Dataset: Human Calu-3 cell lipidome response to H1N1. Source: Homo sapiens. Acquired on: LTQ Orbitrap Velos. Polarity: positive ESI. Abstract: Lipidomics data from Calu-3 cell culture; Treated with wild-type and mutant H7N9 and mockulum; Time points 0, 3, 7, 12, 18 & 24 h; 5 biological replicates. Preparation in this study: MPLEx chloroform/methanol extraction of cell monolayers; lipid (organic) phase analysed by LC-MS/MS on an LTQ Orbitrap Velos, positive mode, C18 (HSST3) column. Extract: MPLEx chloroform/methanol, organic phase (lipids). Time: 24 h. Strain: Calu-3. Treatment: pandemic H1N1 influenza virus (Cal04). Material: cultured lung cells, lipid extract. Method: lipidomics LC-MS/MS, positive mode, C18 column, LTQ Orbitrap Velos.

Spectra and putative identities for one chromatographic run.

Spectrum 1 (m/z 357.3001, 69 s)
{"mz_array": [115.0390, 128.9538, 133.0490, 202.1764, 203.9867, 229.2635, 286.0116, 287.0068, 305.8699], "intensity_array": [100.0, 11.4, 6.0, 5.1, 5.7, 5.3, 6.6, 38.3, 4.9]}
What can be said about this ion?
Likely formula C21H40O4 ([M+H]+, ion C21H41O4+). Class: Fatty Acyls.
Peak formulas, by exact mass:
- 115.0390: C5H7O3+
- 133.0490: C5H9O4+

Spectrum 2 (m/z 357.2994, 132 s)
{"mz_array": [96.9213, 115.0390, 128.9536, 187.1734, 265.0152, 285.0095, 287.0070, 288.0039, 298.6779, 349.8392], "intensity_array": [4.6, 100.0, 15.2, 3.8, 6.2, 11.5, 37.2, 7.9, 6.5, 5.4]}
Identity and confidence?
Likely formula C21H40O4 ([M+H]+, ion C21H41O4+). Class: Fatty Acyls.
Peak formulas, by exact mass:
- 115.0390: C5H7O3+

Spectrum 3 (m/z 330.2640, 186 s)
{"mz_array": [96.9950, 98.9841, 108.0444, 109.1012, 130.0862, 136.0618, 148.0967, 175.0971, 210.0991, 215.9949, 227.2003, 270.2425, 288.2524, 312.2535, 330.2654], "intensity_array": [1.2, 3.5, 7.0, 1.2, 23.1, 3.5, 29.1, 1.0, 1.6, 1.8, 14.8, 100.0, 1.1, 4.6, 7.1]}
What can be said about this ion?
Likely formula C18H35NO4 ([M+H]+, ion C18H36NO4+). Class: Fatty Acyls.
Ranked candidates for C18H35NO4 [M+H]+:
- 2-[dodecanoyl(2-hydroxyethyl)amino]ethyl acetate, CCCCCCCCCCCC(=O)N(CCO)CCOC(C)=O (0.37)
- CCCCCCCCCCCCNC(C(=O)O)C(C)OC(C)=O (0.04)
- not listed (0.59)
Peak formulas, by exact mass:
- 108.0444: C6H6NO+
- 130.0862: C6H12NO2+
- 148.0967: C6H14NO3+
- 227.2003: C14H27O2+
- 270.2425: C16H32NO2+ (C2H4O2 lost)
- 312.2535: C18H34NO3+ (H2O lost)
- 330.2654: C18H36NO4+ (precursor)

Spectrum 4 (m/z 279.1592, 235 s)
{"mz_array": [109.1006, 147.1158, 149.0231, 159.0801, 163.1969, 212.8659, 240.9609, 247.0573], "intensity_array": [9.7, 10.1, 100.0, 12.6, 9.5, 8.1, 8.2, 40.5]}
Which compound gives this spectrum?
Likely formula C16H22O4 ([M+H]+, ion C16H23O4+). Class: Benzene and substituted derivatives.
Ranked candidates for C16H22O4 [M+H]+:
- Dibutyl phthalate, CCCCOC(=O)c1ccccc1C(=O)OCCCC (0.30)
- Octyl hydrogen phthalate, CCCCCCCCOC(=O)c1ccccc1C(=O)O (0.04)
- Diisobutyl phthalate, CC(C)COC(=O)c1ccccc1C(=O)OCC(C)C (0.04)
- 2-Methyl butyl propyl phthalate, CCCOC(=O)c1ccccc1C(=O)OCC(C)CC (0.03)
- not listed (0.59)
Peak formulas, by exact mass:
- 109.1006: C8H13+
- 147.1158: C11H15+
- 149.0231: C8H5O3+
- 159.0801: C11H11O+

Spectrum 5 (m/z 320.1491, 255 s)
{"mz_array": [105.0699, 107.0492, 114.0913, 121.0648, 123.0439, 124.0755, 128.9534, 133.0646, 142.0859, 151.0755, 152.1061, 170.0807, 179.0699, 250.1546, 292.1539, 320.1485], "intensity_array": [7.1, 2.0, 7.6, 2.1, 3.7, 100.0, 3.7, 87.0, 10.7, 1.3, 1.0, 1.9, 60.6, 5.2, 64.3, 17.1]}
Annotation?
The ion is C17H22NO5+.
Peak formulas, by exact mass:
- 105.0699: C8H9+
- 114.0913: C6H12NO+
- 124.0755: C7H10NO+
- 133.0646: C9H9O+
- 142.0859: C7H12NO2+
- 179.0699: C10H11O3+
- 292.1539: C16H22NO4+ (CO lost)
- 320.1485: C17H22NO5+ (precursor)

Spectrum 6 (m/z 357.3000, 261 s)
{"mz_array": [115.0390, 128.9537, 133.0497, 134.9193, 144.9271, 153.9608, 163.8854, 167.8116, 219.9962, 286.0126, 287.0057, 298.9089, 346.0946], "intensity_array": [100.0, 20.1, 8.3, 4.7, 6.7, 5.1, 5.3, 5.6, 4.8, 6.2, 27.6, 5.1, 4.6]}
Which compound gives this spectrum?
Likely formula C21H40O4 ([M+H]+, ion C21H41O4+). Class: Fatty Acyls.
Peak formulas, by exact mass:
- 115.0390: C5H7O3+
- 133.0497: C5H9O4+

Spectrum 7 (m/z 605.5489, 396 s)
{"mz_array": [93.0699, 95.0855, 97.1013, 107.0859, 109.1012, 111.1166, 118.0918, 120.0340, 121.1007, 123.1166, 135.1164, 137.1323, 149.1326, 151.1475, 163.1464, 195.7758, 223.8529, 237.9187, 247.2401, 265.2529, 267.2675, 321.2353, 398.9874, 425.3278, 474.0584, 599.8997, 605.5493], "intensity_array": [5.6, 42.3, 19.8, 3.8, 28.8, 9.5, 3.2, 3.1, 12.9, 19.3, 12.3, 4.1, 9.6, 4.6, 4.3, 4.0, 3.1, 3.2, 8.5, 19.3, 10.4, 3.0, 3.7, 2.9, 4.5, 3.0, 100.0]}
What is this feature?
Likely formula C39H74O5 ([M+H-H2O]+, ion C39H73O4+). Class: Glycerolipids.
Peak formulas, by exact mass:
- 93.0699: C7H9+
- 95.0855: C7H11+
- 97.1013: C7H13+
- 107.0859: C8H11+
- 109.1012: C8H13+
- 111.1166: C8H15+
- 121.1007: C9H13+
- 123.1166: C9H15+
- 135.1164: C10H15+
- 137.1323: C10H17+
- 149.1326: C11H17+
- 151.1475: C11H19+
- 265.2529: C18H33O+
- 267.2675: C18H35O+
- 605.5493: C39H73O4+ (precursor)

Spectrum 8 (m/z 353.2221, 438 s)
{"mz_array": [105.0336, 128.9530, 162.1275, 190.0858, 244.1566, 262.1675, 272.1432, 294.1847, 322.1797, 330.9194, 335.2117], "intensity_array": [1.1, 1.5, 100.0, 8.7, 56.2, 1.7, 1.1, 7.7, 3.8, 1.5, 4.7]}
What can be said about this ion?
The ion is C22H29N2O2+. Class: Oxazinanes.
Peak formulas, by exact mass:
- 162.1275: C11H16N+
- 190.0858: C11H12NO2+
- 244.1566: C15H20N2O+•
- 294.1847: C20H24NO+ (C2H5NO lost)
- 335.2117: C22H27N2O+ (H2O lost)

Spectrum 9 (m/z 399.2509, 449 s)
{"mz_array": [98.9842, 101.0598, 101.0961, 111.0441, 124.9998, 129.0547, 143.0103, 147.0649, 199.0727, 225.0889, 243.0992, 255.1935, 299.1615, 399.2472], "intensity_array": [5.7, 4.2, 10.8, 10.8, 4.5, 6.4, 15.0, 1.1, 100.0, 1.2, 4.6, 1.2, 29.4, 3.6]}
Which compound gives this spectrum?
Level 3: C18H39O7P | [M+H]+ | Tri(butoxyethyl)phosphate or isomer | CCCCOCCOP(=O)(OCCOCCCC)OCCOCCCC. Class: Organic acids and derivatives / Organic phosphoric acids and derivatives.
Peak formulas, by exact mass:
- 98.9842: H4O4P+
- 101.0961: C6H13O+
- 124.9998: C2H6O4P+
- 143.0103: C2H8O5P+
- 199.0727: C6H16O5P+
- 225.0889: C8H18O5P+
- 243.0992: C8H20O6P+
- 299.1615: C12H28O6P+
- 399.2472: C18H40O7P+ (precursor)

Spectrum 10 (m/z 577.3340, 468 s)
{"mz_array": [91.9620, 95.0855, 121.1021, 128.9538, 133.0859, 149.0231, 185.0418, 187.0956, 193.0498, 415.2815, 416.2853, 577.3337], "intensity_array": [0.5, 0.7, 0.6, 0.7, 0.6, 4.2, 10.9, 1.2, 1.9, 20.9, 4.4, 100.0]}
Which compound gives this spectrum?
Likely formula C30H50O9 ([M+Na]+, ion C30H50NaO9+).
Ranked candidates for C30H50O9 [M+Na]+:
- CC(CCC(=O)OC1OC(CO)C(O)C(O)C1O)C1CCC2C3C(O)CC4CC(O)CCC4(C)C3CCC12C (0.07)
- deoxycholayl-24-galactoside, CC(CCC(=O)OC1OC(CO)C(O)C(O)C1O)C1CCC2C3CCC4CC(O)CCC4(C)C3CC(O)C12C (0.05)
- not listed (0.88)
Peak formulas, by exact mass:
- 149.0231: C8H5O3+
- 185.0418: C6H10NaO5+
- 187.0956: C9H15O4+
- 193.0498: C10H9O4+
- 415.2815: C24H40NaO4+
- 577.3337: C30H50NaO9+ (precursor)

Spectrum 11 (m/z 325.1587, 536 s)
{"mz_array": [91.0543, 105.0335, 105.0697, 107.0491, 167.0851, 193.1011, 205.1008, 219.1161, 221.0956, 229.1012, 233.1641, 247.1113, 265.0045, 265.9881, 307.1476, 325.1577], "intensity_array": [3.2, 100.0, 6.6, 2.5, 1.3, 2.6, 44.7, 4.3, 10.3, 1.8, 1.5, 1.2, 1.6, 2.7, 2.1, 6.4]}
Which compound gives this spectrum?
The ion is C24H21O+.
Peak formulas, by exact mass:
- 105.0335: C7H5O+
- 105.0697: C8H9+
- 205.1008: C16H13+
- 219.1161: C17H15+
- 221.0956: C16H13O+
- 325.1577: C24H21O+ (precursor)

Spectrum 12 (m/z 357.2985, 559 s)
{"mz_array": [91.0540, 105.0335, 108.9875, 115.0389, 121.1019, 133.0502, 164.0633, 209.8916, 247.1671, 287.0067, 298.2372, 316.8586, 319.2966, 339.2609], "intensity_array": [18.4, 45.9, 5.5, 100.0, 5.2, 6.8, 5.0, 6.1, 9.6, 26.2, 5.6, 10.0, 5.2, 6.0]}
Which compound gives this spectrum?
Likely formula C21H40O4 ([M+H]+, ion C21H41O4+). Class: Fatty Acyls.
Peak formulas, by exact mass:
- 91.0540: C7H7+
- 105.0335: C7H5O+
- 115.0389: C5H7O3+
- 121.1019: C9H13+
- 133.0502: C5H9O4+

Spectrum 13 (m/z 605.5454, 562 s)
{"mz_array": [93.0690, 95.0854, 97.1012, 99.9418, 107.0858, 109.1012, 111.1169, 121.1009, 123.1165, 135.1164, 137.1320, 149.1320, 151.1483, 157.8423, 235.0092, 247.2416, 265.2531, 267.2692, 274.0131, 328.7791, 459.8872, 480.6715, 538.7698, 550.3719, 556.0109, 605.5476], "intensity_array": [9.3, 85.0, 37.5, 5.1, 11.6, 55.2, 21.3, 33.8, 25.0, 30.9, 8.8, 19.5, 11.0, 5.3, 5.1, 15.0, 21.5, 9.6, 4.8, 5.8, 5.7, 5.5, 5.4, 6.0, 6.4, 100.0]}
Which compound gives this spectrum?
Likely formula C39H74O5 ([M+H-H2O]+, ion C39H73O4+). Class: Glycerolipids.
Peak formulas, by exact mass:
- 93.0690: C7H9+
- 95.0854: C7H11+
- 97.1012: C7H13+
- 107.0858: C8H11+
- 109.1012: C8H13+
- 111.1169: C8H15+
- 121.1009: C9H13+
- 123.1165: C9H15+
- 135.1164: C10H15+
- 137.1320: C10H17+
- 149.1320: C11H17+
- 151.1483: C11H19+
- 247.2416: C18H31+
- 265.2531: C18H33O+
- 267.2692: C18H35O+
- 605.5476: C39H73O4+ (precursor)

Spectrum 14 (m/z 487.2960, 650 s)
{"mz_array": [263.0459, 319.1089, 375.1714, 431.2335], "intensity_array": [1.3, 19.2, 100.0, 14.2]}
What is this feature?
Likely formula C29H43O4P ([M+H]+, ion C29H44O4P+). Class: Organic phosphoric acids and derivatives.
Ranked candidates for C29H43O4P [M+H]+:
- CC(C)(C)c1cc2c(c(C(C)(C)C)c1)OP(=O)(O)Oc1c(cc(C(C)(C)C)cc1C(C)(C)C)C2 (0.48)
- CC(C)(C)c1ccc2c(C(C)(C)C)c1Cc1c(C(C)(C)C)ccc(c1C(C)(C)C)OP(=O)(O)O2 (0.04)
- COP1(=O)Oc2c(cc(C(C)(C)C)cc2C(C)(C)C)-c2cc(C(C)(C)C)cc(C(C)(C)C)c2O1 (0.04)
- CC(C)(C)c1cc2c(c(C(C)(C)C)c1)Cc1c(cc(C(C)(C)C)cc1C(C)(C)C)OP(=O)(O)O2 (0.04)
- not listed (0.40)
Peak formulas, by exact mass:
- 319.1089: C17H20O4P+
- 375.1714: C21H28O4P+
- 431.2335: C25H36O4P+ (C4H8 lost)

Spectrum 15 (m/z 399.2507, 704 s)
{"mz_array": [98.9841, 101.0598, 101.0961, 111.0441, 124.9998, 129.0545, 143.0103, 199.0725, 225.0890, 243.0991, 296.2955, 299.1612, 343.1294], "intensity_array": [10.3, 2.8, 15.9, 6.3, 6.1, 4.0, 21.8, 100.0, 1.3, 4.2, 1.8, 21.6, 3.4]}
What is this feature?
C18H39O7P, [M+H]+: Tri(butoxyethyl)phosphate or an isomer (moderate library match). O(CCCC)CCOP(=O)(OCCOCCCC)OCCOCCCC. Compound class: Organic phosphoric acids and derivatives.
Peak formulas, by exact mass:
- 98.9841: H4O4P+
- 101.0961: C6H13O+
- 124.9998: C2H6O4P+
- 143.0103: C2H8O5P+
- 199.0725: C6H16O5P+
- 225.0890: C8H18O5P+
- 243.0991: C8H20O6P+
- 299.1612: C12H28O6P+

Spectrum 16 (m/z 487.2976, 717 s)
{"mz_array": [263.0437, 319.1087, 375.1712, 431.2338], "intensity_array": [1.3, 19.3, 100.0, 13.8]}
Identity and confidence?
Likely formula C29H43O4P ([M+H]+, ion C29H44O4P+). Class: Organic phosphoric acids and derivatives.
Ranked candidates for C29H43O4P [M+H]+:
- CC(C)(C)c1cc2c(c(C(C)(C)C)c1)OP(=O)(O)Oc1c(cc(C(C)(C)C)cc1C(C)(C)C)C2 (0.48)
- CC(C)(C)c1ccc2c(C(C)(C)C)c1Cc1c(C(C)(C)C)ccc(c1C(C)(C)C)OP(=O)(O)O2 (0.04)
- COP1(=O)Oc2c(cc(C(C)(C)C)cc2C(C)(C)C)-c2cc(C(C)(C)C)cc(C(C)(C)C)c2O1 (0.04)
- CC(C)(C)c1cc2c(c(C(C)(C)C)c1)Cc1c(cc(C(C)(C)C)cc1C(C)(C)C)OP(=O)(O)O2 (0.04)
- not listed (0.40)
Peak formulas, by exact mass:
- 319.1087: C17H20O4P+
- 375.1712: C21H28O4P+
- 431.2338: C25H36O4P+ (C4H8 lost)

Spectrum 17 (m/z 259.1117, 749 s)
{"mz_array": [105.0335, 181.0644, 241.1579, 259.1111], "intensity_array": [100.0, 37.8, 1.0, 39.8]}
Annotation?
Likely formula C19H14O ([M+H]+, ion C19H15O+). Class: Benzene and substituted derivatives.
Ranked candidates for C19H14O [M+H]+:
- O=C(c1ccccc1)c1ccc(-c2ccccc2)cc1 (0.38)
- O=C(c1ccccc1)c1ccc2c3c(cccc13)CC2 (0.25)
- phenyl-(3-phenylphenyl)methanone, O=C(c1ccccc1)c1cccc(-c2ccccc2)c1 (0.07)
- 1,2-dihydroacenaphthylen-3-yl(phenyl)methanone, O=C(c1ccccc1)c1ccc2cccc3c2c1CC3 (0.05)
- not listed (0.25)
Peak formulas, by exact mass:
- 105.0335: C7H5O+
- 181.0644: C13H9O+ (C6H6 lost)
- 259.1111: C19H15O+ (precursor)

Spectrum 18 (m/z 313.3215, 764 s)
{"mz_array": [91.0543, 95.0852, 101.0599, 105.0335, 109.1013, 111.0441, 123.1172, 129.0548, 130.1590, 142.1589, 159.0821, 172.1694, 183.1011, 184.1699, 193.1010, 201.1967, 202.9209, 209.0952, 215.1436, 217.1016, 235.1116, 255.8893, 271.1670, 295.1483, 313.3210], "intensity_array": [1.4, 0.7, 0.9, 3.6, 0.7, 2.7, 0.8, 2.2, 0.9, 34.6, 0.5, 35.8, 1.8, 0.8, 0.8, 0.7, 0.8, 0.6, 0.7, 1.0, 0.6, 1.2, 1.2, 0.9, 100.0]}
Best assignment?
Likely formula C19H40N2O ([M+H]+, ion C19H41N2O+). Class: Carboxylic acids and derivatives.
Ranked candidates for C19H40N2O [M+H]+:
- CCCCCCCCNCCC(=O)NCCCCCCCC (in silico) (0.10)
- not listed (0.90)
Peak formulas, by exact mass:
- 142.1589: C9H20N+
- 172.1694: C10H22NO+
- 313.3210: C19H41N2O+ (precursor)
